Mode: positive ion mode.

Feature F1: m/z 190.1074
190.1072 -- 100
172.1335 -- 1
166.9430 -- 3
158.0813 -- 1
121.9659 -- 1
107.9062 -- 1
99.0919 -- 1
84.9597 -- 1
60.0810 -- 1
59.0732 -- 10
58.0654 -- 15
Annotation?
Ion formula C8H16NO4+; adduct and structure open. Elutes at 62 s.
Annotated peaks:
190.1072 C8H16NO4+ (precursor)
158.0813 C7H12NO3+ loss of CH4O
60.0810 C3H10N+
58.0654 C3H8N+

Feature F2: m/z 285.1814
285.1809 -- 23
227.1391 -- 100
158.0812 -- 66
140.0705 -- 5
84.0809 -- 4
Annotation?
Likely formula C14H24N2O4 ([M+H]+, ion C14H25N2O4+). Elutes at 73 s.
Annotated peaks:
285.1809 C14H25N2O4+ (precursor)
227.1391 C11H19N2O3+ loss of C3H6O
158.0812 C7H12NO3+
140.0705 C7H10NO2+
Chance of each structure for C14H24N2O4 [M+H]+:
CC(=O)CC1CCCN1CCCNC(=O)CCC(=O)O (in silico) 16%
other 84%

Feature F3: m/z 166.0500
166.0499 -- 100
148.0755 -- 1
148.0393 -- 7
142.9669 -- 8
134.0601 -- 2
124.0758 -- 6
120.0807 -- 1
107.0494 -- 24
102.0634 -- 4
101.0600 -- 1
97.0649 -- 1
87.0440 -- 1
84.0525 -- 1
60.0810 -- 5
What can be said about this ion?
Likely formula C8H7NO3 ([M+H]+, ion C8H8NO3+). Elutes at 78 s.
Annotated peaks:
166.0499 C8H8NO3+ (precursor)
148.0393 C8H6NO2+ loss of H2O
107.0494 C7H7O+ loss of CHNO2

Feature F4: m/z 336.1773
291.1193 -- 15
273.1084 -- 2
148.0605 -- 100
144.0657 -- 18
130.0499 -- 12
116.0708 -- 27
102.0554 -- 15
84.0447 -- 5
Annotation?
Likely formula C13H22N2O7 ([M+NH4]+, ion C13H26N3O7+). Class: Carboxylic acids and derivatives. Elutes at 122 s.
Annotated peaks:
291.1193 C11H19N2O7+ loss of C2H7N
148.0605 C5H10NO4+
144.0657 C6H10NO3+
130.0499 C5H8NO3+
116.0708 C5H10NO2+
102.0554 C4H8NO2+
84.0447 C4H6NO+

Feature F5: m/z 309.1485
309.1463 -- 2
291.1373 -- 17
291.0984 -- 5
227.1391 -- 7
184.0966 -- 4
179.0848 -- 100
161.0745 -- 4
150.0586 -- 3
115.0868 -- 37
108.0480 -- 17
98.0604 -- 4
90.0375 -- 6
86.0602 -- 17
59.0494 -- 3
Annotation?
Likely formula C12H24N2O5S ([M+H]+, ion C12H25N2O5S+). Elutes at 145 s.
Annotated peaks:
309.1463 C12H25N2O5S+ (precursor)
291.1373 C12H23N2O4S+ loss of H2O
227.1391 C11H19N2O3+ loss of CH6O2S
179.0848 C6H15N2O2S+
161.0745 C6H13N2OS+
115.0868 C5H11N2O+
108.0480 C3H10NOS+
98.0604 C5H8NO+
90.0375 C3H8NS+
86.0602 C4H8NO+

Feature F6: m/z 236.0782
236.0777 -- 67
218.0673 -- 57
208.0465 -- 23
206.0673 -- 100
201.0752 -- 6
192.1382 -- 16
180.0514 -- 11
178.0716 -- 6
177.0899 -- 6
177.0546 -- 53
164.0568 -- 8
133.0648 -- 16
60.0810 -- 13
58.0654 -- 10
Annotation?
Likely formula C9H9N5O3 ([M+H]+, ion C9H10N5O3+). Class: Pteridines and derivatives. Elutes at 146 s.
Annotated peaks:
236.0777 C9H10N5O3+ (precursor)
218.0673 C9H8N5O2+ loss of H2O
208.0465 C7H6N5O3+ loss of C2H4
206.0673 C8H8N5O2+ loss of CH2O
180.0514 C6H6N5O2+ loss of C3H4O
178.0716 C7H8N5O+ loss of C2H2O2
164.0568 C6H6N5O+ loss of C3H4O2

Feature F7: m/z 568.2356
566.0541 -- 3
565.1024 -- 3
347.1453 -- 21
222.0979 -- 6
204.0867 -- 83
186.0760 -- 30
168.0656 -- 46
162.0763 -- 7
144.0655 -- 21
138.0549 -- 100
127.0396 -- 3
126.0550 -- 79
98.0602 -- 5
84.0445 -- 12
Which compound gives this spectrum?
Likely formula C22H37N3O14 ([M+H]+, ion C22H38N3O14+). Class: Organooxygen compounds. Elutes at 149 s.
Annotated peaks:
347.1453 C14H23N2O8+
222.0979 C8H16NO6+
204.0867 C8H14NO5+
186.0760 C8H12NO4+
168.0656 C8H10NO3+
162.0763 C6H12NO4+
144.0655 C6H10NO3+
138.0549 C7H8NO2+
126.0550 C6H8NO2+
98.0602 C5H8NO+
84.0445 C4H6NO+
Chance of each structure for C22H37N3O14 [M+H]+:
(NAG)(NAM)-A, CC(=O)NC1C(OC2C(CO)OC(O)C(NC(C)=O)C2OC(C)C(=O)NC(C)C(=O)O)OC(CO)C(O)C1O 11%
CC(=O)NC1C(O)OC(CO)C(OC2OC(CO)C(O)C(OC(C)C(=O)NC(C)C(=O)O)C2NC(C)=O)C1O (in silico) 5%
other 84%

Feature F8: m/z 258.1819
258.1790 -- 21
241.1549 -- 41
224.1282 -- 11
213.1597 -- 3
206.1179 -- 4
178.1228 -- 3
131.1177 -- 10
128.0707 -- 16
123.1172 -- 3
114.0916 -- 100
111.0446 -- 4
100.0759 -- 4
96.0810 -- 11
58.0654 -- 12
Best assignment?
Likely formula C12H23N3O3 ([M+H]+, ion C12H24N3O3+). Class: Fatty Acyls. Elutes at 155 s.
Annotated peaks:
258.1790 C12H24N3O3+ (precursor)
241.1549 C12H21N2O3+ loss of NH3
131.1177 C6H15N2O+
128.0707 C6H10NO2+
114.0916 C6H12NO+
111.0446 C6H7O2+
100.0759 C5H10NO+
96.0810 C6H10N+
58.0654 C3H8N+
Chance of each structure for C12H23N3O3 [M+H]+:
NC(=O)CCCCCNC(=O)CCCCC(N)=O (in silico) 18%
other 82%

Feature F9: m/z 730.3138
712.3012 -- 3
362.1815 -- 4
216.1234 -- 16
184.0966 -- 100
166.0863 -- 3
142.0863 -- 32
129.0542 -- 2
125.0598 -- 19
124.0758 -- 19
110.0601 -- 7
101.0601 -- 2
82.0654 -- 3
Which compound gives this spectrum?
Ion formula C30H52NO19+; adduct and structure open. Class: Organooxygen compounds. Elutes at 169 s.
Annotated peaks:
216.1234 C10H18NO4+
184.0966 C9H14NO3+
142.0863 C7H12NO2+
125.0598 C7H9O2+
124.0758 C7H10NO+
110.0601 C6H8NO+

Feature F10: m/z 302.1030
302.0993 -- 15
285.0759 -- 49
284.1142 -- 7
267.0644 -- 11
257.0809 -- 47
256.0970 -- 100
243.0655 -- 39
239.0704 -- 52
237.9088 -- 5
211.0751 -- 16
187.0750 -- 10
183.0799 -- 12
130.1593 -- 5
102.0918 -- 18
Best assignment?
Ion formula C16H16NO5+; adduct and structure open. Elutes at 170 s.
Annotated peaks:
302.0993 C16H16NO5+ (precursor)
285.0759 C16H13O5+ loss of NH3
267.0644 C16H11O4+ loss of H2O + NH3
257.0809 C15H13O4+ loss of CH3NO
256.0970 C15H14NO3+ loss of CH2O2
243.0655 C14H11O4+ loss of C2H5NO
239.0704 C15H11O3+ loss of CH5NO2
211.0751 C14H11O2+ loss of C2H5NO3
187.0750 C12H11O2+
183.0799 C13H11O+

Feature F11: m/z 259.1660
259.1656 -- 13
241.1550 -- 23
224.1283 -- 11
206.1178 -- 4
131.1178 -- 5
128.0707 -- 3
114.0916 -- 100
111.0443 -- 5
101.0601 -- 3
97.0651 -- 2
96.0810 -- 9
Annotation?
Likely formula C12H22N2O4 ([M+H]+, ion C12H23N2O4+). Elutes at 172 s.
Annotated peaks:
259.1656 C12H23N2O4+ (precursor)
241.1550 C12H21N2O3+ loss of H2O
224.1283 C12H18NO3+ loss of H2O + NH3
206.1178 C12H16NO2+ loss of 2 H2O + NH3
131.1178 C6H15N2O+
114.0916 C6H12NO+
111.0443 C6H7O2+
96.0810 C6H10N+
Chance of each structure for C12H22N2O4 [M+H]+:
NC(=O)CCCCCNC(=O)CCCCC(=O)O (in silico) 15%
other 85%

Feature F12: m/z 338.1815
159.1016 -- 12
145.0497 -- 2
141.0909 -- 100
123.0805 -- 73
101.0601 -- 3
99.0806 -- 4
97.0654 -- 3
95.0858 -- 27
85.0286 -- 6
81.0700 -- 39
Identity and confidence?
Likely formula C14H24O8 ([M+NH4]+, ion C14H28NO8+). Elutes at 192 s.
Annotated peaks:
159.1016 C8H15O3+
141.0909 C8H13O2+
123.0805 C8H11O+
95.0858 C7H11+
85.0286 C4H5O2+
81.0700 C6H9+

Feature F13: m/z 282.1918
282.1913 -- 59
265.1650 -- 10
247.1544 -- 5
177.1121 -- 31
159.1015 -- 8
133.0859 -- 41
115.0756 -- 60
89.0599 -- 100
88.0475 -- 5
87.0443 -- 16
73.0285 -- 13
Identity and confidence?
Likely formula C12H24O6 ([M+NH4]+, ion C12H28NO6+). Elutes at 201 s.
Annotated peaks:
282.1913 C12H28NO6+ (precursor)
265.1650 C12H25O6+ loss of NH3
247.1544 C12H23O5+ loss of H2O + NH3
177.1121 C8H17O4+
133.0859 C6H13O3+
115.0756 C6H11O2+
89.0599 C4H9O2+
87.0443 C4H7O2+
73.0285 C3H5O2+
Chance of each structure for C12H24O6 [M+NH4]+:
18-Crown-6, C1COCCOCCOCCOCCOCCO1 12%
other 88%

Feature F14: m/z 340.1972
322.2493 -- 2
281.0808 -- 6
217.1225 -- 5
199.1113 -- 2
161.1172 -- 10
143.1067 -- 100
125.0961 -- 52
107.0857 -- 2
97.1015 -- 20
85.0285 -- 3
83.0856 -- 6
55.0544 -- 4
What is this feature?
Likely formula C14H26O8 ([M+NH4]+, ion C14H30NO8+). Class: Fatty Acyls. Elutes at 204 s.
Annotated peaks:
161.1172 C8H17O3+
143.1067 C8H15O2+
125.0961 C8H13O+
97.1015 C7H13+
83.0856 C6H11+

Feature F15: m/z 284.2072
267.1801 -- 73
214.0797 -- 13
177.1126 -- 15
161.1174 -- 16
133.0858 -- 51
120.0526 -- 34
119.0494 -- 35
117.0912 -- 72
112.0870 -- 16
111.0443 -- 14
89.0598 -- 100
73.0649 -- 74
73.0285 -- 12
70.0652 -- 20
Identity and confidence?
Ion formula C12H30NO6+; adduct and structure open. Class: Organooxygen compounds. Elutes at 210 s.
Annotated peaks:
267.1801 C12H27O6+ loss of NH3
133.0858 C6H13O3+
119.0494 C8H7O+
117.0912 C6H13O2+
111.0443 C6H7O2+
89.0598 C4H9O2+
73.0649 C4H9O+
73.0285 C3H5O2+

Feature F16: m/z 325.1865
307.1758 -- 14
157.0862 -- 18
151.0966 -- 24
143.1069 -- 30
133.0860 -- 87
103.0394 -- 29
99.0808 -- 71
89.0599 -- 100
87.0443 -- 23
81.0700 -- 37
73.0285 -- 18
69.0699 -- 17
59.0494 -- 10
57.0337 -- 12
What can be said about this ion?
Likely formula C14H28O8 ([M+H]+, ion C14H29O8+). Elutes at 216 s.
Annotated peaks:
307.1758 C14H27O7+ loss of H2O
157.0862 C8H13O3+
151.0966 C6H15O4+
143.1069 C8H15O2+
133.0860 C6H13O3+
103.0394 C4H7O3+
99.0808 C6H11O+
89.0599 C4H9O2+
87.0443 C4H7O2+
81.0700 C6H9+
73.0285 C3H5O2+
69.0699 C5H9+
59.0494 C3H7O+
57.0337 C3H5O+

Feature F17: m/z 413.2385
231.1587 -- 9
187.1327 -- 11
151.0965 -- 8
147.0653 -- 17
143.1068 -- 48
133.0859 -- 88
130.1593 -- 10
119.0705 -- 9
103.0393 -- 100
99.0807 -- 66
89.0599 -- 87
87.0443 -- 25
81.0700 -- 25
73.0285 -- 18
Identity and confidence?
Likely formula C18H36O10 ([M+H]+, ion C18H37O10+). Class: Carboxylic acids and derivatives. Elutes at 229 s.
Annotated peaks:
231.1587 C12H23O4+
187.1327 C10H19O3+
151.0965 C6H15O4+
147.0653 C6H11O4+
143.1068 C8H15O2+
133.0859 C6H13O3+
119.0705 C5H11O3+
103.0393 C4H7O3+
99.0807 C6H11O+
89.0599 C4H9O2+
87.0443 C4H7O2+
81.0700 C6H9+
73.0285 C3H5O2+

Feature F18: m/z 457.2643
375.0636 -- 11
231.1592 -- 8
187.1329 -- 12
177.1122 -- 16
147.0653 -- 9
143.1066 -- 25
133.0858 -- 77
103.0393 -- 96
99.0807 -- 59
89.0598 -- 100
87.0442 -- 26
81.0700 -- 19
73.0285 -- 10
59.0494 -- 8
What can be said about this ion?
Likely formula C20H40O11 ([M+H]+, ion C20H41O11+). Class: Carboxylic acids and derivatives. Elutes at 234 s.
Annotated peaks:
231.1592 C12H23O4+
187.1329 C10H19O3+
177.1122 C8H17O4+
147.0653 C6H11O4+
143.1066 C8H15O2+
133.0858 C6H13O3+
103.0393 C4H7O3+
99.0807 C6H11O+
89.0598 C4H9O2+
87.0442 C4H7O2+
81.0700 C6H9+
73.0285 C3H5O2+
59.0494 C3H7O+

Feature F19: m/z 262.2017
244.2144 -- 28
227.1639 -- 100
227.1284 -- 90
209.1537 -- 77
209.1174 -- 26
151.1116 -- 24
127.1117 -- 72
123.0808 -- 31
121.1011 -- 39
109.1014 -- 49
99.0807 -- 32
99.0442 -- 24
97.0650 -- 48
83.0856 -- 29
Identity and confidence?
Likely formula C13H24O4 ([M+NH4]+, ion C13H28NO4+). Elutes at 237 s.
Annotated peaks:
227.1639 C13H23O3+ loss of H2O + NH3
209.1537 C13H21O2+ loss of 2 H2O + NH3
151.1116 C10H15O+
127.1117 C8H15O+
123.0808 C8H11O+
121.1011 C9H13+
109.1014 C8H13+
99.0807 C6H11O+
99.0442 C5H7O2+
97.0650 C6H9O+
83.0856 C6H11+

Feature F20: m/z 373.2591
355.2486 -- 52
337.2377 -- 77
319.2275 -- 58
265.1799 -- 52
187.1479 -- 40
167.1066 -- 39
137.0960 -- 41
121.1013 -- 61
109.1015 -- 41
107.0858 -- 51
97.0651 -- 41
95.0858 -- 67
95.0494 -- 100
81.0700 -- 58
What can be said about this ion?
Likely formula C20H36O6 ([M+H]+, ion C20H37O6+). Elutes at 278 s.
Annotated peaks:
355.2486 C20H35O5+ loss of H2O
337.2377 C20H33O4+ loss of 2 H2O
319.2275 C20H31O3+ loss of 3 H2O
187.1479 C14H19+
167.1066 C10H15O2+
137.0960 C9H13O+
121.1013 C9H13+
109.1015 C8H13+
107.0858 C8H11+
97.0651 C6H9O+
95.0858 C7H11+
95.0494 C6H7O+
81.0700 C6H9+

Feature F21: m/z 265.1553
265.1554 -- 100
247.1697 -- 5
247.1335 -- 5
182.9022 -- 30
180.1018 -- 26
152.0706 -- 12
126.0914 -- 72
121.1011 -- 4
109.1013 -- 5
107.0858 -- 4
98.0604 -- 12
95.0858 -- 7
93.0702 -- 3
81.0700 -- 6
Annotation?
Ion formula C14H21N2O3+; adduct and structure open. This ion alone may not settle the call. Elutes at 292 s.
Annotated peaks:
265.1554 C14H21N2O3+ (precursor)
180.1018 C10H14NO2+ loss of C4H7NO
152.0706 C8H10NO2+
126.0914 C7H12NO+
121.1011 C9H13+
109.1013 C8H13+
107.0858 C8H11+
98.0604 C5H8NO+
95.0858 C7H11+
93.0702 C7H9+
81.0700 C6H9+

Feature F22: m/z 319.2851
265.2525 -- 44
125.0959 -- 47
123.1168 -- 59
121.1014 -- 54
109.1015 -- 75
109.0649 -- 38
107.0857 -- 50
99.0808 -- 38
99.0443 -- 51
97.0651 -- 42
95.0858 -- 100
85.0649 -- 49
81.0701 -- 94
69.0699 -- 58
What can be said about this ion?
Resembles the [M+H]+ spectrum of FA 18:1;O2 (m/z 315.2530); the precursor differs by +H4. Ion C18H39O4+, neutral C18H38O4. The scaffold is a hypothesis. Elutes at 309 s.
Annotated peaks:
265.2525 C18H33O+ loss of 3 H2O
125.0959 C8H13O+
123.1168 C9H15+
121.1014 C9H13+
109.1015 C8H13+
107.0857 C8H11+
97.0651 C6H9O+
95.0858 C7H11+
85.0649 C5H9O+
81.0701 C6H9+
69.0699 C5H9+

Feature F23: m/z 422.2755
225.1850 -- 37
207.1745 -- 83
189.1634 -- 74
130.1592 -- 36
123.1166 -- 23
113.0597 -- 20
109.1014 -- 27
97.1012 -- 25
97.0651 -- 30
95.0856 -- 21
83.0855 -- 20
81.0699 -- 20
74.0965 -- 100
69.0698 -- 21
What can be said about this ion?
Ion formula C20H40NO8+; adduct and structure open. Elutes at 314 s.
Annotated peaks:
225.1850 C14H25O2+
207.1745 C14H23O+
189.1634 C14H21+
123.1166 C9H15+
113.0597 C6H9O2+
109.1014 C8H13+
97.1012 C7H13+
97.0651 C6H9O+
95.0856 C7H11+
83.0855 C6H11+
81.0699 C6H9+
69.0698 C5H9+

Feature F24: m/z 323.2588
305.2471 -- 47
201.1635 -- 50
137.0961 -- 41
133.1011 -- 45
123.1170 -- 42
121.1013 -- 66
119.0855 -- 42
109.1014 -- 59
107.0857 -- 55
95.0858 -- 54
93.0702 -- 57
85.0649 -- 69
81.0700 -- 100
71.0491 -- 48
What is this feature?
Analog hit: Androstane-3,17-diol | CC12CCC3C(CCC4CC(O)CCC43C)C1CCC2O | [M+H]+ | delta +30.0106 | +CH2O. Formula C20H34O3, [M+H]+. The formula is firmer than the structure. Elutes at 334 s.
Annotated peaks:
305.2471 C20H33O2+ loss of H2O
137.0961 C9H13O+
133.1011 C10H13+
123.1170 C9H15+
121.1013 C9H13+
119.0855 C9H11+
109.1014 C8H13+
107.0857 C8H11+
95.0858 C7H11+
93.0702 C7H9+
85.0649 C5H9O+
81.0700 C6H9+
71.0491 C4H7O+

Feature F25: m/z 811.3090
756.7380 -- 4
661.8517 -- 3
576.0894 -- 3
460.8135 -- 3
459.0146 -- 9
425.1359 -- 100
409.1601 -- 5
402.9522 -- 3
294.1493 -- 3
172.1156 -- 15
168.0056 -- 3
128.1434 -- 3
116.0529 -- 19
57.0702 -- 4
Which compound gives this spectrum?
No confident match or formula. Elutes at 376 s.

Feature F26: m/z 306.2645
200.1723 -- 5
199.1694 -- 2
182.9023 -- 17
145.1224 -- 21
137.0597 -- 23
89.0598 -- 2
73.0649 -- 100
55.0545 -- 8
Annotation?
Tentative composition C16H36NO4+. Elutes at 414 s.
Annotated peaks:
145.1224 C8H17O2+
73.0649 C4H9O+
55.0545 C4H7+
Chance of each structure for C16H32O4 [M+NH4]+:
1,6,11,16-tetraoxacycloicosane, C1CCOCCCCOCCCCOCCCCOC1 18%
other 82%

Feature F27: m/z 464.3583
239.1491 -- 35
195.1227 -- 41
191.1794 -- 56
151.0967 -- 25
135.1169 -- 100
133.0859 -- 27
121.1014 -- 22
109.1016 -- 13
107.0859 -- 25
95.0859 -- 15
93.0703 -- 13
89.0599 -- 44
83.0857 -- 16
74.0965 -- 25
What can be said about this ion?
Ion formula C24H50NO7+; adduct and structure open. Elutes at 423 s.
Annotated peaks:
239.1491 C10H23O6+
195.1227 C8H19O5+
191.1794 C14H23+
151.0967 C6H15O4+
135.1169 C10H15+
121.1014 C9H13+
109.1016 C8H13+
107.0859 C8H11+
95.0859 C7H11+
93.0703 C7H9+
83.0857 C6H11+

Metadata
Source given for the study: Cyanobacteria
Instrument: Q Exactive
Study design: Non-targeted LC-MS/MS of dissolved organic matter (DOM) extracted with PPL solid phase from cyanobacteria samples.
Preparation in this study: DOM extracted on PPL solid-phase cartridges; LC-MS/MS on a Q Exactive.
Extract: PPL solid phase extraction
Material: dissolved organic matter PPL extract
Study: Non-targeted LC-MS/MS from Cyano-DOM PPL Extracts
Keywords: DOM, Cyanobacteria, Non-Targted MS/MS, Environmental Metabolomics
